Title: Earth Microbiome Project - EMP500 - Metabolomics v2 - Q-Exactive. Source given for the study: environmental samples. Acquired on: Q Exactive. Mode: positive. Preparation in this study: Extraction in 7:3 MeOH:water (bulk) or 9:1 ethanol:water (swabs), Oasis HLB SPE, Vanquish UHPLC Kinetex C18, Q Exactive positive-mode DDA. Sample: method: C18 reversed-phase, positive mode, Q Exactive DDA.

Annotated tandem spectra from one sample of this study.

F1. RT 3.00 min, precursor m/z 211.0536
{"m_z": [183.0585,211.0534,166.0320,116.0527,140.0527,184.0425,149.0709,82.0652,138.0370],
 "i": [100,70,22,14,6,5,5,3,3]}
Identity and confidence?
The ion is C9H11N2O2S+.
Annotated peaks: 140.0527: C7H10NS+; 149.0709: C8H9N2O+; 166.0320: C8H8NOS+; 183.0585: C8H11N2OS+; 184.0425: C8H10NO2S+; 211.0534: precursor

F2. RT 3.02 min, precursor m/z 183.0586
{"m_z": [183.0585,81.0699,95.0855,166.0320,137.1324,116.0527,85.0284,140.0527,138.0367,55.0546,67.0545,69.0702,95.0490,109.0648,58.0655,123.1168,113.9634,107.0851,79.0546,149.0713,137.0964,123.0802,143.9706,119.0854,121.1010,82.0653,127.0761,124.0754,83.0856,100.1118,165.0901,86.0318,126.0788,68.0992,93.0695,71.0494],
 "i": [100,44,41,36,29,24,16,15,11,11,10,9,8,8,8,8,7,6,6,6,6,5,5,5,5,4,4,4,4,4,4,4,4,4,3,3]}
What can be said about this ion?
Best ion formula, uncertain: C8H11N2OS+.
Annotated peaks: 55.0546: C4H7+; 58.0655: C3H8N+; 67.0545: C5H7+; 69.0702: C5H9+; 71.0494: C4H7O+; 79.0546: C6H7+; 81.0699: C6H9+; 82.0653: C5H8N+; 83.0856: C6H11+; 93.0695: C7H9+; 95.0490: C6H7O+; 95.0855: C7H11+; 107.0851: C8H11+; 109.0648: C7H9O+; 116.0527: C5H10NS+; 123.0802: C8H11O+; 124.0754: C7H10NO+; 138.0367: C7H8NS+; 140.0527: C7H10NS+; 149.0713: C8H9N2O+; 166.0320: C8H8NOS+; 183.0585: precursor

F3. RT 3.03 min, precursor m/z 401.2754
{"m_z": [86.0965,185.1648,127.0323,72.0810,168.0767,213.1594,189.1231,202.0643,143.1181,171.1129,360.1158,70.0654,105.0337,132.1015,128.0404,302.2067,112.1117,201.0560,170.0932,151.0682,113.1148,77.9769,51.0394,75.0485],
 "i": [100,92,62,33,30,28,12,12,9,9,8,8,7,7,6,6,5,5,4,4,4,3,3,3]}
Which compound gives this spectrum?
Likely formula C19H36N4O5 ([M+H]+, ion C19H37N4O5+). Likely class: Polypeptides.
Annotated peaks: 70.0654: C4H8N+; 72.0810: C4H10N+; 86.0965: C5H12N+; 105.0337: C7H5O+; 112.1117: C7H14N+; 132.1015: C6H14NO2+; 143.1181: C7H15N2O+; 168.0767: C7H10N3O2+; 171.1129: C8H15N2O2+; 185.1648: C10H21N2O+; 189.1231: C8H17N2O3+; 202.0643: C15H8N+; 213.1594: C11H21N2O2+; 302.2067: C14H28N3O4+

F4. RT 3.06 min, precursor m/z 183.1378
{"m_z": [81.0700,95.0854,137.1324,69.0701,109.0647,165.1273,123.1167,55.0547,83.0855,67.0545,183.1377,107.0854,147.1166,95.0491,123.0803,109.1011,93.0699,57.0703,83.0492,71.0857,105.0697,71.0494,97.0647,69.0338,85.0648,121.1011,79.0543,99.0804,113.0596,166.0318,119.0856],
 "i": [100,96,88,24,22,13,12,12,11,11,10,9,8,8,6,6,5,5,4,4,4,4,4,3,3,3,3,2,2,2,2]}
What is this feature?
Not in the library, but it fragments like FA 9:2 offset by +28.0313 = +C2H4. That gives C11H18O2 ([M+H]+). Suggests C2H4 more (chain two carbons longer, or two methyls). The link is tentative.
Annotated peaks: 55.0547: C4H7+; 57.0703: C4H9+; 67.0545: C5H7+; 69.0701: C5H9+; 71.0494: C4H7O+; 79.0543: C6H7+; 81.0700: C6H9+; 83.0855: C6H11+; 85.0648: C5H9O+; 93.0699: C7H9+; 95.0491: C6H7O+; 95.0854: C7H11+; 97.0647: C6H9O+; 99.0804: C6H11O+; 107.0854: C8H11+; 109.0647: C7H9O+; 109.1011: C8H13+; 113.0596: C6H9O2+; 119.0856: C9H11+; 123.0803: C8H11O+; 137.1324: C10H17+; 147.1166: C11H15+; 165.1273: C11H17O+; 183.1377: precursor

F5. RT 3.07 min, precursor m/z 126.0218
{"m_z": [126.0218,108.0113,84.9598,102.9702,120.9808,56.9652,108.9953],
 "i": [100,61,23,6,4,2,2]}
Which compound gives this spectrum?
[M+H]+ of C2H7NO3S: Taurine, NCCS(=O)(=O)O, or an isomer much like it.
Annotated peaks: 108.0113: C2H6NO2S+; 126.0218: precursor
Candidates for C2H7NO3S [M+H]+, with the chance of each: 0.48 Taurine, NCCS(=O)(=O)O; 0.52 something else

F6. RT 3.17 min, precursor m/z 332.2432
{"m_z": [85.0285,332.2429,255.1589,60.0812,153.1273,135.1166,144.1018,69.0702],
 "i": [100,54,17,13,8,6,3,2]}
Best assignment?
Level 3: CAR 10:0;O | C17H33NO5 | [M+H]+.
Annotated peaks: 60.0812: C3H10N+; 85.0285: C4H5O2+; 153.1273: C10H17O+; 255.1589: C14H23O4+; 332.2429: precursor

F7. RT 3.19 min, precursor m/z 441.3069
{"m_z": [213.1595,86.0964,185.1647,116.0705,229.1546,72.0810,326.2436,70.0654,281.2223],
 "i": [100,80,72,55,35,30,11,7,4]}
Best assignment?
Likely formula C22H40N4O5 ([M+H]+, ion C22H41N4O5+).
Annotated peaks: 70.0654: C4H8N+; 72.0810: C4H10N+; 86.0964: C5H12N+; 116.0705: C5H10NO2+; 185.1647: C10H21N2O+; 213.1595: C11H21N2O2+; 229.1546: C11H21N2O3+; 326.2436: C17H32N3O3+

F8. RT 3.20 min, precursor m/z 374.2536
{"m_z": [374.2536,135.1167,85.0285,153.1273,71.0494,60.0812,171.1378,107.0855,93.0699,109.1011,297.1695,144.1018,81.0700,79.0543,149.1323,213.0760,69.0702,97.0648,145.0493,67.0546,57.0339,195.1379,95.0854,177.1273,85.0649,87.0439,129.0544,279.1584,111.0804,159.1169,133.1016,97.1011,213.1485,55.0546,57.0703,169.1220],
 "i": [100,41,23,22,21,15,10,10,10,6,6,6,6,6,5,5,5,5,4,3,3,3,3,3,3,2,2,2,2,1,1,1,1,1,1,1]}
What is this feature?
Lipid: CAR 12:1;O2 (C19H35NO6, [M+H]+). The places of the oxygens and of any double bond are not determined.
Annotated peaks: 57.0339: C3H5O+; 60.0812: C3H10N+; 67.0546: C5H7+; 69.0702: C5H9+; 71.0494: C4H7O+; 79.0543: C6H7+; 81.0700: C6H9+; 85.0285: C4H5O2+; 85.0649: C5H9O+; 87.0439: C4H7O2+; 93.0699: C7H9+; 95.0854: C7H11+; 97.0648: C6H9O+; 107.0855: C8H11+; 109.1011: C8H13+; 129.0544: C6H9O3+; 144.1018: C7H14NO2+; 145.0493: C6H9O4+; 149.1323: C11H17+; 153.1273: C10H17O+; 171.1378: C10H19O2+; 177.1273: C12H17O+; 195.1379: C12H19O2+; 297.1695: C16H25O5+; 374.2536: precursor

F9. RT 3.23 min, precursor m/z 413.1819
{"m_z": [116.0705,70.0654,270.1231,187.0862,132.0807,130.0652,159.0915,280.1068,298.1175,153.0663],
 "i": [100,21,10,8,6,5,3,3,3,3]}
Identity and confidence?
Likely formula C21H24N4O5 ([M+H]+, ion C21H25N4O5+).
Annotated peaks: 70.0654: C4H8N+; 116.0705: C5H10NO2+; 130.0652: C9H8N+; 132.0807: C9H10N+; 187.0862: C11H11N2O+; 270.1231: C15H16N3O2+
Candidates, with the chance of each: 0.49 O=C1CCC(C(=O)NC(Cc2c[nH]c3ccccc23)C(=O)N2CCCC2C(=O)O)N1 as [M+H]+; 0.04 NC(CCC(=O)O)C(=O)NC(Cc1c[nH]c2ccccc12)C(=O)N1CCCC1C(=O)O as [M+H-H2O]+; 0.47 something else

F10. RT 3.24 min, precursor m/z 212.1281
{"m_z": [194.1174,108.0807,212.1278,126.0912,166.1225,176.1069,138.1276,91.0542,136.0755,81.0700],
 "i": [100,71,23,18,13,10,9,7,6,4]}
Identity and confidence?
The ion is C11H18NO3+.
Annotated peaks: 81.0700: C6H9+; 91.0542: C7H7+; 108.0807: C7H10N+; 126.0912: C7H12NO+; 136.0755: C8H10NO+; 138.1276: C9H16N+; 166.1225: C10H16NO+; 176.1069: C11H14NO+; 194.1174: C11H16NO2+; 212.1278: precursor

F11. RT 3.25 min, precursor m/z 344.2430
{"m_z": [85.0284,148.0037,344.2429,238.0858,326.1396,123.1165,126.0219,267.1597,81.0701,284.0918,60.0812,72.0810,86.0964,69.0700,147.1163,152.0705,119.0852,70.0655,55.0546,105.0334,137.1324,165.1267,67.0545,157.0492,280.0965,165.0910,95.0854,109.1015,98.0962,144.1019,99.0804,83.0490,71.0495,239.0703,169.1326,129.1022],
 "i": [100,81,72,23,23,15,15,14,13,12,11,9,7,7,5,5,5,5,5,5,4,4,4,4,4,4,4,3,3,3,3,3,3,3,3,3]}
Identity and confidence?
acylcarnitine; CAR 11:1;O; C18H33NO5; [M+H]+.
Annotated peaks: 55.0546: C4H7+; 60.0812: C3H10N+; 67.0545: C5H7+; 69.0700: C5H9+; 70.0655: C4H8N+; 72.0810: C4H10N+; 81.0701: C6H9+; 85.0284: C4H5O2+; 86.0964: C5H12N+; 105.0334: C7H5O+; 119.0852: C9H11+; 137.1324: C10H17+; 147.1163: C11H15+; 152.0705: C8H10NO2+; 165.1267: C11H17O+; 267.1597: C15H23O4+; 344.2429: precursor

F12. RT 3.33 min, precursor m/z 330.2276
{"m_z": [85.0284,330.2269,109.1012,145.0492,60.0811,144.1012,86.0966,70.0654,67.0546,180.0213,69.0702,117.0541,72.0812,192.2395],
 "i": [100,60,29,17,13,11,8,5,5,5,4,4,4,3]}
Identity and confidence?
Level 3: CAR 10:1;O | C17H31NO5 | [M+H]+.
Annotated peaks: 60.0811: C3H10N+; 67.0546: C5H7+; 69.0702: C5H9+; 70.0654: C4H8N+; 85.0284: C4H5O2+; 86.0966: C5H12N+; 109.1012: C8H13+; 117.0541: C5H9O3+; 144.1012: C7H14NO2+; 145.0492: C6H9O4+; 330.2269: precursor

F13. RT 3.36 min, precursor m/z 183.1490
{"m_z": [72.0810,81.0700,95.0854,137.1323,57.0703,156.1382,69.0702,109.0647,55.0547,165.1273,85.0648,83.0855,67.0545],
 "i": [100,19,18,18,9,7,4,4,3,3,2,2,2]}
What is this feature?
The ion is C10H19N2O+.
Annotated peaks: 57.0703: C4H9+; 69.0702: C5H9+; 72.0810: C4H10N+; 81.0700: C6H9+; 95.0854: C7H11+; 109.0647: C7H9O+; 156.1382: C9H18NO+

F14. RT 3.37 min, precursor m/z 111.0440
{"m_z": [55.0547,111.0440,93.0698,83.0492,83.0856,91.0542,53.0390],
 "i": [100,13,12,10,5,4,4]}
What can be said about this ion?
The ion is C6H7O2+.
Annotated peaks: 55.0547: C4H7+; 83.0492: C5H7O+; 111.0440: precursor

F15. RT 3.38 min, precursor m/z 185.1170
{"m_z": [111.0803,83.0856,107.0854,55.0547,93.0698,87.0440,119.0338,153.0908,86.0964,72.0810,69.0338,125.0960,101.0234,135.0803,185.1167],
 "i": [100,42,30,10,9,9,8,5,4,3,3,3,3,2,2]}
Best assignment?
The ion is C10H17O3+.
Annotated peaks: 55.0547: C4H7+; 83.0856: C6H11+; 87.0440: C4H7O2+; 93.0698: C7H9+; 107.0854: C8H11+; 111.0803: C7H11O+; 153.0908: C9H13O2+; 185.1167: precursor

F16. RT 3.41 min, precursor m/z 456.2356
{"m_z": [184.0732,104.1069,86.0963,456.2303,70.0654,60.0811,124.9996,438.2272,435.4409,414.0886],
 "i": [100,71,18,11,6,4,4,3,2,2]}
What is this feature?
The ion is C19H39NO9P+. Likely class: Glycerophospholipids.
Annotated peaks: 60.0811: C3H10N+; 70.0654: C4H8N+; 86.0963: C5H12N+; 104.1069: C5H14NO+; 184.0732: C5H15NO4P+; 456.2303: precursor

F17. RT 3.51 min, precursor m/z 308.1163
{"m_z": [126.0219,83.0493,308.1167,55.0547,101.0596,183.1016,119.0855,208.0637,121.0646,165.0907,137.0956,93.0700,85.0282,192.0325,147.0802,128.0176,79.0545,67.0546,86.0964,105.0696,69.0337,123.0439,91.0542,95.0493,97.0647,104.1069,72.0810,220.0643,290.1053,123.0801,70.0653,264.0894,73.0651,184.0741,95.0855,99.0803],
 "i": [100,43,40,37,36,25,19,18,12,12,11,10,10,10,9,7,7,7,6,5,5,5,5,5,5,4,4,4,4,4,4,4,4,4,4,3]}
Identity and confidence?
Best ion formula, uncertain: C12H22NO6S+.
Annotated peaks: 55.0547: C4H7+; 67.0546: C5H7+; 69.0337: C4H5O+; 72.0810: C4H10N+; 79.0545: C6H7+; 83.0493: C5H7O+; 85.0282: C4H5O2+; 86.0964: C5H12N+; 91.0542: C7H7+; 93.0700: C7H9+; 95.0493: C6H7O+; 97.0647: C6H9O+; 101.0596: C5H9O2+; 104.1069: C5H14NO+; 105.0696: C8H9+; 119.0855: C9H11+; 121.0646: C8H9O+; 123.0439: C7H7O2+; 126.0219: C2H8NO3S+; 137.0956: C9H13O+; 147.0802: C10H11O+; 165.0907: C10H13O2+; 183.1016: C10H15O3+; 192.0325: C6H10NO4S+; 208.0637: C7H14NO4S+; 220.0643: C8H14NO4S+; 290.1053: C12H20NO5S+; 308.1167: precursor

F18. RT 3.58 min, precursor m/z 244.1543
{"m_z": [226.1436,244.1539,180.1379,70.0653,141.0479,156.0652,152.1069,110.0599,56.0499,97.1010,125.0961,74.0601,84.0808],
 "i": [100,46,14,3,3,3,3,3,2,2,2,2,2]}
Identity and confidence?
The ion is C12H22NO4+.
Annotated peaks: 180.1379: C11H18NO+; 226.1436: C12H20NO3+; 244.1539: precursor
